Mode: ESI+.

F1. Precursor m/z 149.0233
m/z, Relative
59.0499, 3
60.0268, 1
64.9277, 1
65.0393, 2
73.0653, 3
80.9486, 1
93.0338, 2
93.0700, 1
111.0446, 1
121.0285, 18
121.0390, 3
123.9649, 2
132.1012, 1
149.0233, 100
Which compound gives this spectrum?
Composition C8H5O3+; not identified further. May be an in-source fragment. (p = 1.00). Observed at 32.0 min.
Peak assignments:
- m/z 65.0393 C5H5+ loss of C3O3
- m/z 93.0338 C6H5O+ loss of C2O2
- m/z 121.0285 C7H5O2+ loss of CO
- m/z 149.0233 precursor

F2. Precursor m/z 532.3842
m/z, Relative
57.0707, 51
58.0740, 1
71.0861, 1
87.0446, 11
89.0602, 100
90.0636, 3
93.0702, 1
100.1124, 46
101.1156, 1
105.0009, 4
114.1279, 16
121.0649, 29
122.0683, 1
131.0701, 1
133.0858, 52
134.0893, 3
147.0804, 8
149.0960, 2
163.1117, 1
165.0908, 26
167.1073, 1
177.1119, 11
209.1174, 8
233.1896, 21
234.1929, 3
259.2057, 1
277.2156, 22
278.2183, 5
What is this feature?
Composition C28H54NO8+; not identified further. (p = 1.00). Observed at 31.9 min.
Peak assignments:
- m/z 57.0707 C4H9+
- m/z 87.0446 C4H7O2+
- m/z 121.0649 C8H9O+
- m/z 147.0804 C10H11O+
- m/z 165.0908 C10H13O2+
- m/z 209.1174 C12H17O3+
- m/z 233.1896 C16H25O+
- m/z 277.2156 C18H29O2+

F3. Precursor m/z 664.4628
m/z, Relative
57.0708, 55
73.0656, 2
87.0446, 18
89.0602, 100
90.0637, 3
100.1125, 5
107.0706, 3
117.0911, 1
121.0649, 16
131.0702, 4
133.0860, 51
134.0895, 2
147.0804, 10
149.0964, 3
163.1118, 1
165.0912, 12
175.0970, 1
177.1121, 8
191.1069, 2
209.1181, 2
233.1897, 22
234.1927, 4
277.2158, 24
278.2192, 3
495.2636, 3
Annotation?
Likely formula C34H62O11 ([M+NH4]+, ion C34H66NO11+). (p = 0.98). Observed at 31.9 min.
Peak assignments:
- m/z 57.0708 C4H9+
- m/z 87.0446 C4H7O2+
- m/z 89.0602 C4H9O2+
- m/z 121.0649 C8H9O+
- m/z 131.0702 C6H11O3+
- m/z 133.0860 C6H13O3+
- m/z 147.0804 C10H11O+
- m/z 165.0912 C10H13O2+
- m/z 177.1121 C8H17O4+
- m/z 233.1897 C16H25O+
- m/z 277.2158 C18H29O2+
Structure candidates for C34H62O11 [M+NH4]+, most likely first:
- Oxtoxynol-10, CC(C)(C)CC(C)(C)c1ccc(OCCOCCOCCOCCOCCOCCOCCOCCOCCOCCO)cc1, p=48%
- CCCCCCCCc1ccc(OCCOCCOCCOCCOCCOCCOCCOCCOCCOCCO)cc1, p=10%
- other, p=42%

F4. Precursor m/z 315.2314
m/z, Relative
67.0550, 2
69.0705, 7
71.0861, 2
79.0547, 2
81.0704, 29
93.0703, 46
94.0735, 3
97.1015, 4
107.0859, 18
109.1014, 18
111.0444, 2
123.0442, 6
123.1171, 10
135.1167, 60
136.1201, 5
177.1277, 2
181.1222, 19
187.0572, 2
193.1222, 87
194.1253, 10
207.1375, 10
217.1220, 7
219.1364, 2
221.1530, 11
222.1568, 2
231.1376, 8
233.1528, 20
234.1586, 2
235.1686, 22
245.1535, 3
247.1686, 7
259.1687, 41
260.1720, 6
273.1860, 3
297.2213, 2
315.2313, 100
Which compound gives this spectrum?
Likely formula C21H30O2 ([M+H]+, ion C21H31O2+). (p = 0.95). Observed at 32.0 min.
Peak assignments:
- m/z 69.0705 C5H9+
- m/z 81.0704 C6H9+
- m/z 93.0703 C7H9+
- m/z 97.1015 C7H13+
- m/z 107.0859 C8H11+
- m/z 109.1014 C8H13+
- m/z 123.0442 C7H7O2+
- m/z 123.1171 C9H15+
- m/z 135.1167 C10H15+
- m/z 181.1222 C11H17O2+
- m/z 193.1222 C12H17O2+
- m/z 207.1375 C13H19O2+
- m/z 217.1220 C14H17O2+ loss of C7H14
- m/z 221.1530 C14H21O2+ loss of C7H10
- m/z 231.1376 C15H19O2+ loss of C6H12
- m/z 233.1528 C15H21O2+ loss of C6H10
- m/z 235.1686 C15H23O2+ loss of C6H8
- m/z 247.1686 C16H23O2+ loss of C5H8
- m/z 259.1687 C17H23O2+ loss of C4H8
- m/z 315.2313 precursor
Structure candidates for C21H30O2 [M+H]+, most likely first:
- delta9-Tetrahydrocannabinol, CCCCCc1cc(O)c2c(c1)OC(C)(C)C1CCC(C)=CC21, p=21%
- Cannabidiol, C=C(C)C1CCC(C)=CC1c1c(O)cc(CCCCC)cc1O, p=19%
- Isotetrahydrocannabinol, C=C(C)C1CCC2(C)CC1c1c(O)cc(CCCCC)cc1O2, p=4%
- C=C(C)C1CCC=C(C)C1c1c(O)cc(CCCCC)cc1O, p=4%
- CC=CC1CCC(C)=CC1c1c(O)cc(CCCCC)cc1O, p=4%
- other, p=48%

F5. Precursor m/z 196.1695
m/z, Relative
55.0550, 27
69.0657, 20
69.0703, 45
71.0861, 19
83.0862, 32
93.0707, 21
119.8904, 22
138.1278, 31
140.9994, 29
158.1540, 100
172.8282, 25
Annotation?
Composition C12H22NO+; not identified further. (p = 0.99). Observed at 31.9 min.
Peak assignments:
- m/z 55.0550 C4H7+
- m/z 69.0703 C5H9+
- m/z 71.0861 C5H11+
- m/z 83.0862 C6H11+
- m/z 93.0707 C7H9+
- m/z 138.1278 C9H16N+ loss of C3H6O
- m/z 158.1540 C9H20NO+ loss of C3H2

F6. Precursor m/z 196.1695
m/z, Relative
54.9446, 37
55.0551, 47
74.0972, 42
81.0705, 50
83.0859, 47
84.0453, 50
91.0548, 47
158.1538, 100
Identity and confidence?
Composition C12H22NO+; not identified further. (p = 0.99). Observed at 32.0 min.
Peak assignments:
- m/z 55.0551 C4H7+
- m/z 74.0972 C4H12N+
- m/z 81.0705 C6H9+
- m/z 83.0859 C6H11+
- m/z 84.0453 C4H6NO+
- m/z 91.0548 C7H7+
- m/z 158.1538 C9H20NO+ loss of C3H2

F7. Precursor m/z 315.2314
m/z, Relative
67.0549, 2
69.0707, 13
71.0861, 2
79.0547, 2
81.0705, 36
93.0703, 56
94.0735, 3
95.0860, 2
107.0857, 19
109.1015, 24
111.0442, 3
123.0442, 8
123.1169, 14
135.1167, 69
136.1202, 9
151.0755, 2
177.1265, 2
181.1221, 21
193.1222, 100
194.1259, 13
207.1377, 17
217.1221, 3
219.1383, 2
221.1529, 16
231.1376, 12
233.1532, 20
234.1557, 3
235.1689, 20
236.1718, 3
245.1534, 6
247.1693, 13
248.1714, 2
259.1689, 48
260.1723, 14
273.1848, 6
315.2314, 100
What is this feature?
Likely formula C21H30O2 ([M+H]+, ion C21H31O2+). (p = 0.95). Observed at 31.9 min.
Peak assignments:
- m/z 69.0707 C5H9+
- m/z 81.0705 C6H9+
- m/z 93.0703 C7H9+
- m/z 107.0857 C8H11+
- m/z 109.1015 C8H13+
- m/z 123.0442 C7H7O2+
- m/z 123.1169 C9H15+
- m/z 135.1167 C10H15+
- m/z 181.1221 C11H17O2+
- m/z 193.1222 C12H17O2+
- m/z 207.1377 C13H19O2+
- m/z 221.1529 C14H21O2+ loss of C7H10
- m/z 231.1376 C15H19O2+ loss of C6H12
- m/z 233.1532 C15H21O2+ loss of C6H10
- m/z 235.1689 C15H23O2+ loss of C6H8
- m/z 245.1534 C16H21O2+ loss of C5H10
- m/z 247.1693 C16H23O2+ loss of C5H8
- m/z 259.1689 C17H23O2+ loss of C4H8
- m/z 273.1848 C18H25O2+ loss of C3H6
- m/z 315.2314 precursor
Structure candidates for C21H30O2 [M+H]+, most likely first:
- delta9-Tetrahydrocannabinol, CCCCCc1cc(O)c2c(c1)OC(C)(C)C1CCC(C)=CC21, p=21%
- Cannabidiol, C=C(C)C1CCC(C)=CC1c1c(O)cc(CCCCC)cc1O, p=19%
- Isotetrahydrocannabinol, C=C(C)C1CCC2(C)CC1c1c(O)cc(CCCCC)cc1O2, p=4%
- C=C(C)C1CCC=C(C)C1c1c(O)cc(CCCCC)cc1O, p=4%
- CC=CC1CCC(C)=CC1c1c(O)cc(CCCCC)cc1O, p=4%
- other, p=48%

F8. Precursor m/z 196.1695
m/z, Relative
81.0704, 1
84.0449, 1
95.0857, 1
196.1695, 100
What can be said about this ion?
Composition C12H22NO+; not identified further. (p = 1.00). Observed at 32.0 min.
Peak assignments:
- m/z 81.0704 C6H9+
- m/z 84.0449 C4H6NO+
- m/z 95.0857 C7H11+
- m/z 196.1695 precursor

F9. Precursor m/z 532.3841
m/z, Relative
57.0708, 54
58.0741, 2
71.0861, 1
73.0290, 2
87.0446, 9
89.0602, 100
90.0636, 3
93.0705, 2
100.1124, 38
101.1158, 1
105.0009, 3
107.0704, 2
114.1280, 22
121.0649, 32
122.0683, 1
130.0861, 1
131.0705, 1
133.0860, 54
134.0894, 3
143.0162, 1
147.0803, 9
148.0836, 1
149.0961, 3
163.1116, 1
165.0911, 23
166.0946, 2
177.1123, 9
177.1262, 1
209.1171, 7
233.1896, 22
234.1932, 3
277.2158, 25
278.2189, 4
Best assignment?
Composition C28H54NO8+; not identified further. Likely class: Benzene and substituted derivatives. (p = 1.00). Observed at 32.0 min.
Peak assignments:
- m/z 57.0708 C4H9+
- m/z 87.0446 C4H7O2+
- m/z 121.0649 C8H9O+
- m/z 147.0803 C10H11O+
- m/z 165.0911 C10H13O2+
- m/z 209.1171 C12H17O3+
- m/z 233.1896 C16H25O+
- m/z 277.2158 C18H29O2+

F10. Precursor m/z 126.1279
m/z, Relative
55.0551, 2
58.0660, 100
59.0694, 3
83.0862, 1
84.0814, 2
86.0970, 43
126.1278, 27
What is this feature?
Composition C8H16N+; not identified further. May be an in-source fragment. (p = 0.97). Observed at 31.9 min.
Peak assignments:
- m/z 58.0660 C3H8N+ loss of C5H8
- m/z 86.0970 C5H12N+ loss of C3H4
- m/z 126.1278 precursor

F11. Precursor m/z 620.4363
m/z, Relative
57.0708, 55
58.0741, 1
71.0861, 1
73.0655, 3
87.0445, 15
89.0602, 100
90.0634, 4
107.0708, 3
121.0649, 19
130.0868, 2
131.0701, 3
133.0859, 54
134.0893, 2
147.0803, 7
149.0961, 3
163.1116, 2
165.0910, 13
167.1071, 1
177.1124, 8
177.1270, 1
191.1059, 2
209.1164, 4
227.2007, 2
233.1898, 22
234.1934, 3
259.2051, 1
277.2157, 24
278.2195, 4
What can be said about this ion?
Likely formula C32H58O10 ([M+NH4]+, ion C32H62NO10+). (p = 0.98). Observed at 32.0 min.
Peak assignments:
- m/z 57.0708 C4H9+
- m/z 87.0445 C4H7O2+
- m/z 89.0602 C4H9O2+
- m/z 121.0649 C8H9O+
- m/z 133.0859 C6H13O3+
- m/z 147.0803 C10H11O+
- m/z 165.0910 C10H13O2+
- m/z 177.1124 C8H17O4+
- m/z 233.1898 C16H25O+
- m/z 277.2157 C18H29O2+
Structure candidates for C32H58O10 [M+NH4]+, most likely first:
- Igepal CA, CC(C)(C)CC(C)(C)c1ccc(OCCOCCOCCOCCOCCOCCOCCOCCOCCO)cc1, p=48%
- CCCCCCCCc1ccc(OCCOCCOCCOCCOCCOCCOCCOCCOCCO)cc1, p=10%
- other, p=42%

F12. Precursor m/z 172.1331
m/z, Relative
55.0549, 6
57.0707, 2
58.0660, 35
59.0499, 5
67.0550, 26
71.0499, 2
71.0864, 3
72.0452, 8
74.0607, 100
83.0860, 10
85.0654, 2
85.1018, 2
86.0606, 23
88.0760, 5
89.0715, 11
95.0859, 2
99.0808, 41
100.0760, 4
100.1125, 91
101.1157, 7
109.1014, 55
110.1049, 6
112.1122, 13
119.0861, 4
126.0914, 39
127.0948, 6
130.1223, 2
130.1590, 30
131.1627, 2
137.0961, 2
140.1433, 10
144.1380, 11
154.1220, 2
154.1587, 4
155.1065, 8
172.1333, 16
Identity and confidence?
Composition C9H18NO2+; not identified further. (p = 1.00). Observed at 31.9 min.
Peak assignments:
- m/z 55.0549 C4H7+
- m/z 59.0499 C3H7O+
- m/z 67.0550 C5H7+
- m/z 83.0860 C6H11+ loss of C3H7NO2
- m/z 99.0808 C6H11O+ loss of C3H7NO
- m/z 109.1014 C8H13+ loss of CH5NO2
- m/z 119.0861 C9H11+ loss of 2 H2O + NH3
- m/z 155.1065 C9H15O2+ loss of NH3
- m/z 172.1333 precursor

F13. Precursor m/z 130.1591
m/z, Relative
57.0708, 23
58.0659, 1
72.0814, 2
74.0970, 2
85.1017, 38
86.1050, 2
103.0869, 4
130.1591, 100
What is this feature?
Composition C8H20N+; not identified further. (p = 0.97). Observed at 32.0 min.
Peak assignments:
- m/z 57.0708 C4H9+ loss of C4H11N
- m/z 72.0814 C4H10N+ loss of C4H10
- m/z 74.0970 C4H12N+ loss of C4H8
- m/z 85.1017 C6H13+ loss of C2H7N
- m/z 130.1591 precursor

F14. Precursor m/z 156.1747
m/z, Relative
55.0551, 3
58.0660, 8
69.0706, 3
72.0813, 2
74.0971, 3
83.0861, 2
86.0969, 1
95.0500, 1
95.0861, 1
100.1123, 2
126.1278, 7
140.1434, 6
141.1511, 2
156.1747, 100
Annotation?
Composition C10H22N+; not identified further. (p = 1.00). Observed at 31.9 min.
Peak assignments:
- m/z 55.0551 C4H7+
- m/z 58.0660 C3H8N+ loss of C7H14
- m/z 69.0706 C5H9+ loss of C5H13N
- m/z 72.0813 C4H10N+ loss of C6H12
- m/z 74.0971 C4H12N+ loss of C6H10
- m/z 83.0861 C6H11+ loss of C4H11N
- m/z 86.0969 C5H12N+ loss of C5H10
- m/z 100.1123 C6H14N+ loss of C4H8
- m/z 126.1278 C8H16N+ loss of C2H6
- m/z 140.1434 C9H18N+ loss of CH4
- m/z 156.1747 precursor
Structure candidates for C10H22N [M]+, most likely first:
- 1,1,4,4-tetramethylazepan-1-ium, CC1(C)CCC[N+](C)(C)CC1, p=10%
- 1,1,2,2,3,3-hexamethylpyrrolidin-1-ium, CC1(C)CC[N+](C)(C)C1(C)C, p=4%
- other, p=86%

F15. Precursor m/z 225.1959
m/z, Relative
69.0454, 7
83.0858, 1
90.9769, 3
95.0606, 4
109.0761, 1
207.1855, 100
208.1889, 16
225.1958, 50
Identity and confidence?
Likely formula C13H24N2O ([M+H]+, ion C13H25N2O+). (p = 0.95). Observed at 32.0 min.
Peak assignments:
- m/z 69.0454 C3H5N2+
- m/z 207.1855 C13H23N2+ loss of H2O
- m/z 225.1958 precursor
Structure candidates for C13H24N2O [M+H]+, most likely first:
- 1-(1H-imidazol-2-yl)decan-1-ol, CCCCCCCCCC(O)c1ncc[nH]1, p=36%
- 1-(1H-imidazol-2-yl)decan-2-ol, CCCCCCCCC(O)Cc1ncc[nH]1, p=12%
- CCCCCCCCCC(O)c1cnc[nH]1 (in silico), p=4%
- other, p=48%

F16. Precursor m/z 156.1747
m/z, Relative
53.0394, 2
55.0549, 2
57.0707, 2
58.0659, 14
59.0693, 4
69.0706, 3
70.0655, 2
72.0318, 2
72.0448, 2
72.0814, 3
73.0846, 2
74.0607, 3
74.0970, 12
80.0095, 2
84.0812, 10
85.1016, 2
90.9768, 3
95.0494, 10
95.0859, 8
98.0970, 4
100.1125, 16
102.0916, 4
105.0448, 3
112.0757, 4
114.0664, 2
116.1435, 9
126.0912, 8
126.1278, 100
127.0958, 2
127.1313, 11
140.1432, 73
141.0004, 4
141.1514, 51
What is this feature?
Composition C10H22N+; not identified further. (p = 0.98). Observed at 31.9 min.
Peak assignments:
- m/z 58.0659 C3H8N+ loss of C7H14
- m/z 74.0970 C4H12N+ loss of C6H10
- m/z 84.0812 C5H10N+ loss of C5H12
- m/z 100.1125 C6H14N+ loss of C4H8
- m/z 116.1435 C7H18N+ loss of C3H4
- m/z 126.1278 C8H16N+ loss of C2H6
- m/z 140.1432 C9H18N+ loss of CH4

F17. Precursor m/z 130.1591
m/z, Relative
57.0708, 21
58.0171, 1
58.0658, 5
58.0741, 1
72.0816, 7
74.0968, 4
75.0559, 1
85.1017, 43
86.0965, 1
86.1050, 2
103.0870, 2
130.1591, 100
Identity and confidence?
Composition C8H20N+; not identified further. Likely class: Organonitrogen compounds. May be an in-source fragment. (p = 0.97). Observed at 32.0 min.
Peak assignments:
- m/z 57.0708 C4H9+ loss of C4H11N
- m/z 58.0658 C3H8N+ loss of C5H12
- m/z 72.0816 C4H10N+ loss of C4H10
- m/z 74.0968 C4H12N+ loss of C4H8
- m/z 85.1017 C6H13+ loss of C2H7N
- m/z 130.1591 precursor

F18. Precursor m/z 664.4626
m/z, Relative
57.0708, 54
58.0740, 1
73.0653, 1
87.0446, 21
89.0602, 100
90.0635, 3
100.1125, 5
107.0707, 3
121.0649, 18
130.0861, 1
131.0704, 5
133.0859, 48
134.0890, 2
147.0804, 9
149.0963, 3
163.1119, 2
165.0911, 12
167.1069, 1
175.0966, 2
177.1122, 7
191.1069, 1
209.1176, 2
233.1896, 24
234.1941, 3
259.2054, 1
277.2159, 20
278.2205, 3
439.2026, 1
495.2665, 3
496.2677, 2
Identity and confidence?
Likely formula C34H62O11 ([M+NH4]+, ion C34H66NO11+). (p = 0.98). Observed at 32.0 min.
Peak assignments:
- m/z 57.0708 C4H9+
- m/z 87.0446 C4H7O2+
- m/z 89.0602 C4H9O2+
- m/z 121.0649 C8H9O+
- m/z 131.0704 C6H11O3+
- m/z 133.0859 C6H13O3+
- m/z 147.0804 C10H11O+
- m/z 165.0911 C10H13O2+
- m/z 177.1122 C8H17O4+
- m/z 233.1896 C16H25O+
- m/z 277.2159 C18H29O2+
Structure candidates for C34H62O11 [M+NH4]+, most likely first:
- Oxtoxynol-10, CC(C)(C)CC(C)(C)c1ccc(OCCOCCOCCOCCOCCOCCOCCOCCOCCOCCO)cc1, p=48%
- CCCCCCCCc1ccc(OCCOCCOCCOCCOCCOCCOCCOCCOCCOCCO)cc1, p=10%
- other, p=42%

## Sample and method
Study organism: Water
Study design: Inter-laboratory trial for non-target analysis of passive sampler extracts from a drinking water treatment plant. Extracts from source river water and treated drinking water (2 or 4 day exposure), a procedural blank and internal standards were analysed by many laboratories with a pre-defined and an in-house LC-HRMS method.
Method: in-house method, reversed-phase LC-HRMS
Material: drinking water passive sampler extract
